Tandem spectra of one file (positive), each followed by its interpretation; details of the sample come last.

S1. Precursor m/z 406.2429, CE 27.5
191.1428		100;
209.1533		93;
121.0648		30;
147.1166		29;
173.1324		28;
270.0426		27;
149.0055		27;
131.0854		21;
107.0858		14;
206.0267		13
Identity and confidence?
C19H36NO8+; most likely C19H32O8 as [M+NH4]+. No structure assigned. Confidence 0.99.
Peak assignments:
  m/z 107.0858 C8H11+
  m/z 121.0648 C8H9O+
  m/z 131.0854 C10H11+
  m/z 147.1166 C11H15+
  m/z 173.1324 C13H17+
  m/z 191.1428 C13H19O+
  m/z 209.1533 C13H21O2+ (loss of C6H15NO6)

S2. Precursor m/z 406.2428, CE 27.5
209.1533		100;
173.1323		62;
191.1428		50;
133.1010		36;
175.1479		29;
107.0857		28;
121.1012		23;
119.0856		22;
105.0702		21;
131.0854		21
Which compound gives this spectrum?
C19H36NO8+; most likely C19H32O8 as [M+NH4]+. No structure assigned. Class: Prenol lipids. Confidence 0.97.
Peak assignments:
  m/z 105.0702 C8H9+
  m/z 107.0857 C8H11+
  m/z 119.0856 C9H11+
  m/z 121.1012 C9H13+
  m/z 131.0854 C10H11+
  m/z 133.1010 C10H13+
  m/z 173.1323 C13H17+
  m/z 175.1479 C13H19+
  m/z 191.1428 C13H19O+
  m/z 209.1533 C13H21O2+ (loss of C6H15NO6)

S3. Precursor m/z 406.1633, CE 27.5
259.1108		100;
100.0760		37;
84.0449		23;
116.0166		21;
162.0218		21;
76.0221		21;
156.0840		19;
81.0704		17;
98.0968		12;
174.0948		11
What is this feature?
C16H28N3O7S+; most likely C16H27N3O7S as [M+H]+. No structure assigned. Class: Carboxylic acids and derivatives. Confidence 0.92.
Peak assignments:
  m/z 76.0221 C2H6NS+
  m/z 81.0704 C6H9+
  m/z 84.0449 C4H6NO+
  m/z 98.0968 C6H12N+
  m/z 100.0760 C5H10NO+
  m/z 116.0166 C4H6NOS+
  m/z 156.0840 C8H14NS+
  m/z 162.0218 C5H8NO3S+
  m/z 174.0948 C8H16NOS+
  m/z 259.1108 C11H19N2O3S+ (loss of C5H9NO4)
Chance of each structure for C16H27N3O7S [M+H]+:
  CCCC(CC=O)SCC(NC(=O)CCC(N)C(=O)O)C(=O)NCC(=O)O 0.30
  other 0.70

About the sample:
Source given for the study: Houttuynia cordata
Instrument: Q Exactive
Title: Reference metabolome of Houttuynia cordata, several tissues, redundant spectra removed
